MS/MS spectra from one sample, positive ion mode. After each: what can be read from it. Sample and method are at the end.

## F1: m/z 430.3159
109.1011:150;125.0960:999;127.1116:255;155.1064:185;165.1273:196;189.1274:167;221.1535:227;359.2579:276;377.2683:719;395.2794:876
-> Ion C23H44NO6+, likely [M+NH4]+ of C23H40O6; structure open. Elutes at 5.2 min.
Peak formulas, by exact mass: 395.2794 = C23H39O5+ loss of H2O + NH3; 377.2683 = C23H37O4+ loss of 2 H2O + NH3; 359.2579 = C23H35O3+ loss of H9NO3; 221.1535 = C14H21O2+; 189.1274 = C13H17O+; 165.1273 = C11H17O+; 155.1064 = C9H15O2+; 127.1116 = C8H15O+; 109.1011 = C8H13+

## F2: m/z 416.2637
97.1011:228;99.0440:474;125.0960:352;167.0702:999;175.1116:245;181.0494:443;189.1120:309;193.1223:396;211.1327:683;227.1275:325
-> Ion C21H38NO7+, likely [M+NH4]+ of C21H34O7; structure open. Elutes at 5.1 min.
Peak formulas, by exact mass: 227.1275 = C12H19O4+ loss of C9H19NO3; 211.1327 = C12H19O3+; 193.1223 = C12H17O2+; 189.1120 = C9H17O4+; 181.0494 = C9H9O4+; 175.1116 = C12H15O+; 167.0702 = C9H11O3+; 99.0440 = C5H7O2+; 97.1011 = C7H13+

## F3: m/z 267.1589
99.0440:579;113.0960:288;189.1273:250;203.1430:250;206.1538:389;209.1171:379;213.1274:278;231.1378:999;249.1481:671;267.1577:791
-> Composition C15H23O4+; not identified further. Elutes at 5.1 min.
Peak formulas, by exact mass: 267.1577 = C15H23O4+ precursor; 249.1481 = C15H21O3+ loss of H2O; 231.1378 = C15H19O2+ loss of 2 H2O; 213.1274 = C15H17O+ loss of 3 H2O; 209.1171 = C12H17O3+ loss of C3H6O; 203.1430 = C14H19O+ loss of CH2O2 + H2O; 189.1273 = C13H17O+ loss of C2H6O3; 113.0960 = C7H13O+ loss of C8H10O3; 99.0440 = C5H7O2+ loss of C10H16O2

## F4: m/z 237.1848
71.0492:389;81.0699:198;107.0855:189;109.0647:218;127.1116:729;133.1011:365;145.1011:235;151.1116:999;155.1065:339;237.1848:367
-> Composition C15H25O2+; not identified further. Elutes at 5.2 min.
Peak formulas, by exact mass: 237.1848 = C15H25O2+ precursor; 155.1065 = C9H15O2+ loss of C6H10; 151.1116 = C10H15O+ loss of C5H10O; 133.1011 = C10H13+ loss of C5H12O2; 127.1116 = C8H15O+ loss of C7H10O; 109.0647 = C7H9O+ loss of C8H16O; 107.0855 = C8H11+ loss of C7H14O2; 81.0699 = C6H9+ loss of C9H16O2; 71.0492 = C4H7O+ loss of C11H18O

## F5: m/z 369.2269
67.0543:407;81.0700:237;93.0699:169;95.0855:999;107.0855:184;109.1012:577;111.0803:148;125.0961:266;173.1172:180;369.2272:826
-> Ion formula probably C20H33O6+. Elutes at 5.3 min.
Peak formulas, by exact mass: 369.2272 = C20H33O6+ precursor; 173.1172 = C9H17O3+ loss of C11H16O3; 111.0803 = C7H11O+; 109.1012 = C8H13+; 107.0855 = C8H11+; 95.0855 = C7H11+; 93.0699 = C7H9+; 81.0700 = C6H9+; 67.0543 = C5H7+

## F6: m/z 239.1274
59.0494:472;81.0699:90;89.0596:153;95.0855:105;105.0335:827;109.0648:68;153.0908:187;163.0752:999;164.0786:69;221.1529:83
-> Ion C13H19O4+, likely [M+H]+ of C13H18O4; structure open. Class: Benzene and substituted derivatives. Elutes at 5.1 min.
Ranked candidates for C13H18O4 [M+H]+: 1-(2-hydroxypropoxy)propan-2-yl benzoate, CC(O)COCC(C)OC(=O)c1ccccc1, p=0.10; not listed, p=0.90
Peak formulas, by exact mass: 163.0752 = C10H11O2+ loss of C3H8O2; 153.0908 = C9H13O2+ loss of C4H6O2; 109.0648 = C7H9O+ loss of C6H10O3; 105.0335 = C7H5O+ loss of C6H14O3; 95.0855 = C7H11+ loss of C6H8O4; 89.0596 = C4H9O2+ loss of C9H10O2; 81.0699 = C6H9+ loss of C7H10O4; 59.0494 = C3H7O+ loss of C10H12O3

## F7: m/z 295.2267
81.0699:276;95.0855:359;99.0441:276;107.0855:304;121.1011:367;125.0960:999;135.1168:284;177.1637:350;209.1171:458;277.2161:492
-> Composition C18H31O3+; not identified further. Elutes at 5.2 min.
Peak formulas, by exact mass: 277.2161 = C18H29O2+ loss of H2O; 209.1171 = C12H17O3+ loss of C6H14; 177.1637 = C13H21+ loss of C5H10O3; 135.1168 = C10H15+ loss of C8H16O3; 107.0855 = C8H11+ loss of C10H20O3; 99.0441 = C5H7O2+ loss of C13H24O; 95.0855 = C7H11+; 81.0699 = C6H9+

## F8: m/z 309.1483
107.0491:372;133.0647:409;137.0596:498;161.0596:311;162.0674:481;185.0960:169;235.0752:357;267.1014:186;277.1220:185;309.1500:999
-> Composition C20H21O3+; not identified further. Elutes at 5.3 min.
Peak formulas, by exact mass: 309.1500 = C20H21O3+ precursor; 277.1220 = C19H17O2+ loss of CH4O; 267.1014 = C17H15O3+ loss of C3H6; 235.0752 = C16H11O2+ loss of C4H10O; 185.0960 = C13H13O+ loss of C7H8O2; 162.0674 = C10H10O2+•; 161.0596 = C10H9O2+ loss of C10H12O; 137.0596 = C8H9O2+ loss of C12H12O; 133.0647 = C9H9O+ loss of C11H12O2; 107.0491 = C7H7O+

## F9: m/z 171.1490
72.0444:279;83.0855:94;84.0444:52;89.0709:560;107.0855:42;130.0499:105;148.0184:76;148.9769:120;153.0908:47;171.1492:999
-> Ion C9H19N2O+, likely [M+H]+ of C9H18N2O; structure open. Elutes at 5.1 min.
Ranked candidates for C9H18N2O [M+H]+: 3-Cyclohexyl-1,1-dimethylurea, CN(C)C(=O)NC1CCCCC1, p=0.14; not listed, p=0.86
Peak formulas, by exact mass: 171.1492 = C9H19N2O+ precursor; 107.0855 = C8H11+ loss of CH8N2O; 89.0709 = C3H9N2O+ loss of C6H10; 84.0444 = C4H6NO+ loss of C5H13N; 83.0855 = C6H11+ loss of C3H8N2O; 72.0444 = C3H6NO+ loss of C6H13N

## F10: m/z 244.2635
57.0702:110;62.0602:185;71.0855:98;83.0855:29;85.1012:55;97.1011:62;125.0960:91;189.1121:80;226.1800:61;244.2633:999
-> Ion C15H34NO+, likely [M+H]+ of C15H33NO; structure open. Elutes at 5.3 min.
Ranked candidates for C15H33NO [M+H]+: 2-(tridecan-2-ylamino)ethanol, CCCCCCCCCCCC(C)NCCO, p=0.23; not listed, p=0.77
Peak formulas, by exact mass: 244.2633 = C15H34NO+ precursor; 97.1011 = C7H13+ loss of C8H21NO; 85.1012 = C6H13+ loss of C9H21NO; 83.0855 = C6H11+ loss of C9H23NO; 71.0855 = C5H11+ loss of C10H23NO; 62.0602 = C2H8NO+ loss of C13H26; 57.0702 = C4H9+ loss of C11H25NO

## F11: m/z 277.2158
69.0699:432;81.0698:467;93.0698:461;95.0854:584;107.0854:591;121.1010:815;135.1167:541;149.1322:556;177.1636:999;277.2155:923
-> Composition C18H29O2+; not identified further. Elutes at 5.2 min.
Peak formulas, by exact mass: 277.2155 = C18H29O2+ precursor; 177.1636 = C13H21+ loss of C5H8O2; 149.1322 = C11H17+ loss of C7H12O2; 135.1167 = C10H15+ loss of C8H14O2; 107.0854 = C8H11+ loss of C10H18O2; 95.0854 = C7H11+ loss of C11H18O2; 93.0698 = C7H9+ loss of C11H20O2; 81.0698 = C6H9+ loss of C12H20O2; 69.0699 = C5H9+

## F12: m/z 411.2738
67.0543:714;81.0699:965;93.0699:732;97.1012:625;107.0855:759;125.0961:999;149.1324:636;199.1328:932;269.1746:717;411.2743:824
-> Ion C23H39O6+, likely [M+H]+ of C23H38O6; structure open. Elutes at 5.3 min.
Peak formulas, by exact mass: 411.2743 = C23H39O6+ precursor; 269.1746 = C15H25O4+ loss of C8H14O2; 199.1328 = C11H19O3+; 149.1324 = C11H17+; 107.0855 = C8H11+; 97.1012 = C7H13+; 93.0699 = C7H9+; 81.0699 = C6H9+; 67.0543 = C5H7+

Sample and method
Source given for the study: built environment
MS platform: Q Exactive
Preparation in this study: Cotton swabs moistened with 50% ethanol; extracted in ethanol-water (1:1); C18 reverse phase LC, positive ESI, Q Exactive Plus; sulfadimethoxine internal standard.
Extract: 50% ethanol
Method: C18 positive ESI Q Exactive Plus
Study: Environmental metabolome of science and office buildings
